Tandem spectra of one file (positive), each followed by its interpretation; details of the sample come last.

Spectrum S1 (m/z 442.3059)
84.9604(65),
93.0730(98),
107.0877(111),
110.0705(1000) "C5H8N3+",
110.1067(96),
111.0721(156),
116.0760(68),
135.1166(148) "C10H15+",
145.0978(64) "C6H13N2O2+",
156.0776(536),
157.0802(76),
161.1279(88) "C7H17N2O2+",
164.1468(88),
173.1339(69),
187.1452(78),
189.0924(64),
189.1624(256),
201.1628(111) "C15H21+",
203.1817(211),
205.1930(67),
394.4539(76),
442.3045(88) "precursor"
Call: Composition C26H40N3O3+; not identified further. Likely class: Carboxylic acids and derivatives. (p = 1.00). Elutes at 6.0 min.

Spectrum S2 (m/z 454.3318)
93.9373(37),
103.0564(78),
109.0708(38),
120.0805(1000) "C8H10N+",
121.0846(130),
131.0016(38),
133.1001(58),
142.0810(38),
165.0531(43),
166.0864(336) "C9H12NO2+",
175.1501(55),
177.1635(95) "C13H21+",
187.1473(63) "C14H19+",
189.1645(48) "C14H21+",
191.0061(40),
201.1682(68),
203.1789(99) "C15H23+",
205.1565(96),
215.1825(39),
272.2403(41),
289.2481(62),
402.7292(36)
Call: Likely formula C29H43NO3 ([M+H]+, ion C29H44NO3+). (p = 0.95). Elutes at 8.1 min.

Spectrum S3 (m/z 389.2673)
105.0698(1000) "C8H9+",
121.0649(200) "C8H9O+",
121.1010(166) "C9H13+",
133.0995(147),
147.1154(142),
159.1174(288) "C12H15+",
161.1354(220),
173.1327(196) "C13H17+",
185.1349(127),
199.1483(335) "C15H19+ (C9H18O4 lost)",
207.1379(149) "C13H19O2+ (C11H18O2 lost)",
213.1633(338) "C16H21+ (C8H16O4 lost)",
215.1789(168) "C16H23+ (C8H14O4 lost)",
227.1799(211) "C17H23+ (C7H14O4 lost)",
237.1627(169),
239.1787(129) "C18H23+ (C6H14O4 lost)",
241.1965(174),
255.2061(170),
273.1830(178),
355.2626(764),
356.2648(294),
371.2550(144)
Call: Level 3: related to the [M+H-2H2O]+ ion of Cygnocholic acid, CC(CCC(=O)O)C1CC(O)C2C3C(O)CC4CC(O)CCC4(C)C3CCC12C, with +O (+15.9949 Da). Ion formula C24H37O4+. The scaffold is a hypothesis. Elutes at 5.2 min.

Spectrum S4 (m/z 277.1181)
91.0574(63),
93.0686(53),
103.0545(131) "C8H7+ (C6H10N2O4 lost)",
107.0472(80),
120.0811(1000) "C8H10N+ (C6H7NO4 lost)",
122.0731(52),
137.0598(64) "C8H9O2+ (C6H8N2O2 lost)",
144.0399(55),
149.0631(75),
167.0824(116) "C8H11N2O2+ (C6H6O2 lost)",
181.0309(67),
183.0300(85),
184.0277(69),
185.0174(63),
186.0889(79),
191.0824(70) "C10H11N2O2+ (C4H6O2 lost)",
198.0442(57),
217.0446(83),
231.1196(60),
241.0450(55),
243.0658(52),
273.1427(56)
Call: Composition C14H17N2O4+; not identified further. Likely class: Carboxylic acids and derivatives. (p = 0.97). Elutes at 2.8 min.
Chance of each structure for C14H18N2O5 [M+H-H2O]+: Glutamylphenylalanine, NC(CCC(=O)NC(Cc1ccccc1)C(=O)O)C(=O)O, p=0.28 | none of these, p=0.72

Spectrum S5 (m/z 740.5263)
157.1328(106) "C8H17N2O+",
185.1287(509) "C9H17N2O2+",
185.1632(117),
186.1268(51) "C13H16N+",
199.1797(64) "C11H23N2O+",
213.1569(121),
229.1557(67) "C11H21N2O3+",
231.1682(61),
239.1750(93) "C13H23N2O2+",
284.1968(1000) "C14H26N3O3+",
285.1966(138) "C18H25N2O+",
298.2111(73),
326.2433(94) "C17H32N3O3+",
369.2863(75) "C19H37N4O3+",
383.2642(71),
397.2829(566),
398.2816(122),
496.3449(106) "C20H46N7O7+",
510.3674(353) "C26H48N5O5+",
511.3646(115) "C29H51O7+",
609.4331(136),
610.4260(46) "C30H56N7O6+ (C7H14O2 lost)"
Call: Likely formula C37H69N7O8 ([M+H]+, ion C37H70N7O8+). Likely class: Carboxylic acids and derivatives. (p = 0.94). Elutes at 4.5 min.

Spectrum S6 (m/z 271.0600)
89.0410(66),
117.0340(61) "C8H5O+ (C7H6O4 lost)",
129.0670(57),
133.0287(69) "C8H5O2+ (C7H6O3 lost)",
137.0217(262),
141.0712(164),
161.0237(85) "C9H5O3+ (C6H6O2 lost)",
169.0645(184) "C12H9O+ (C3H2O4 lost)",
181.0668(51),
183.0434(131) "C12H7O2+ (C3H4O3 lost)",
187.0767(86),
197.0598(183) "C13H9O2+ (C2H2O3 lost)",
198.0607(63),
200.0442(88),
201.0514(89),
215.0704(272) "C13H11O3+ (C2O2 lost)",
225.0550(628) "C14H9O3+ (CH2O2 lost)",
226.0589(105),
243.0567(59),
253.0508(245) "C15H9O4+ (H2O lost)",
254.0449(78),
271.0597(1000) "precursor"
Call: Composition C15H11O5+; not identified further. (p = 1.00). Elutes at 3.6 min.

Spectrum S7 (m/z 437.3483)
95.0616(106),
95.0863(126) "C7H11+",
112.0849(90),
115.0876(118),
116.0719(223),
119.0867(98),
149.1338(167),
158.0918(500) "C6H12N3O2+",
175.1191(525) "C6H15N4O2+",
175.1486(187) "C13H19+",
177.1643(98) "C13H21+",
189.1647(158) "C14H21+",
191.1800(135) "C14H23+",
201.1622(323),
203.1798(221) "C15H23+",
205.2005(112),
207.1763(93),
377.3085(95),
378.2996(208) "C23H40NO3+ (CH5N3 lost)",
379.3068(97) "C21H39N4O2+ (C3H6O lost)",
420.3213(187) "C24H42N3O3+ (NH3 lost)",
437.3492(1000) "precursor"
Call: Composition C24H45N4O3+; not identified further. (p = 0.99). Elutes at 6.1 min.

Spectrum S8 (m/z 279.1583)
95.0487(60) "C6H7O+ (C10H16O3 lost)",
95.0746(48),
105.0702(52) "C8H9+ (C8H14O4 lost)",
109.1049(85),
119.0594(71),
121.0261(131),
131.0514(52),
133.0977(55),
149.0230(1000) "C8H5O3+ (C8H18O lost)",
150.0275(122),
162.9897(49),
177.0738(50),
188.8682(64),
188.9332(51),
191.0827(48),
201.0404(65),
215.1090(54),
219.0515(82),
228.1574(46),
233.0939(47),
234.0070(52),
251.9411(49)
Call: Likely formula C16H22O4 ([M+H]+, ion C16H23O4+). (p = 0.90). Elutes at 6.8 min.
Chance of each structure for C16H22O4 [M+H]+: Dibutyl phthalate, CCCCOC(=O)c1ccccc1C(=O)OCCCC, p=0.38 | Diisobutyl phthalate, CC(C)COC(=O)c1ccccc1C(=O)OCC(C)C, p=0.07 | 2-Methyl butyl propyl phthalate, CCCOC(=O)c1ccccc1C(=O)OCC(C)CC, p=0.03 | Octyl hydrogen phthalate, CCCCCCCCOC(=O)c1ccccc1C(=O)O, p=0.03 | none of these, p=0.49

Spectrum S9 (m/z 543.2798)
86.0991(66),
110.0747(49),
120.0808(482) "C8H10N+",
121.0837(108),
129.1078(35),
152.0702(1000) "C8H10NO2+",
156.0783(73),
211.1446(33),
219.1468(45),
251.1387(618) "C13H19N2O3+",
252.1425(141),
254.1174(90) "C16H16NO2+",
265.1535(501) "C14H21N2O3+",
266.1562(62),
279.1331(302) "C14H19N2O4+",
280.1426(62),
294.1162(33),
299.1386(377) "C17H19N2O3+",
300.1385(68),
327.1307(75) "C13H19N4O6+",
445.2207(41),
528.3448(38)
Call: Likely formula C28H38N4O7 ([M+H]+, ion C28H39N4O7+). Likely class: Polypeptides. (p = 0.97). Elutes at 3.9 min.

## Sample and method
Source: Mus musculus
Mass spectrometer: impact
Study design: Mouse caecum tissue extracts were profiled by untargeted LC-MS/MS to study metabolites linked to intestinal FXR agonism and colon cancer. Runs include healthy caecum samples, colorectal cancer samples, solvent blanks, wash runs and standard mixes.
Extract: methanol-water (1:1)
Method: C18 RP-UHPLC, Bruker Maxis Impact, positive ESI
Health: healthy
Material: caecum tissue
Data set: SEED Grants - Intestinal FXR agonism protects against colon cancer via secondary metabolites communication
Keywords: SEED Grants, Mouse, GNPS, Metabolomics
Repository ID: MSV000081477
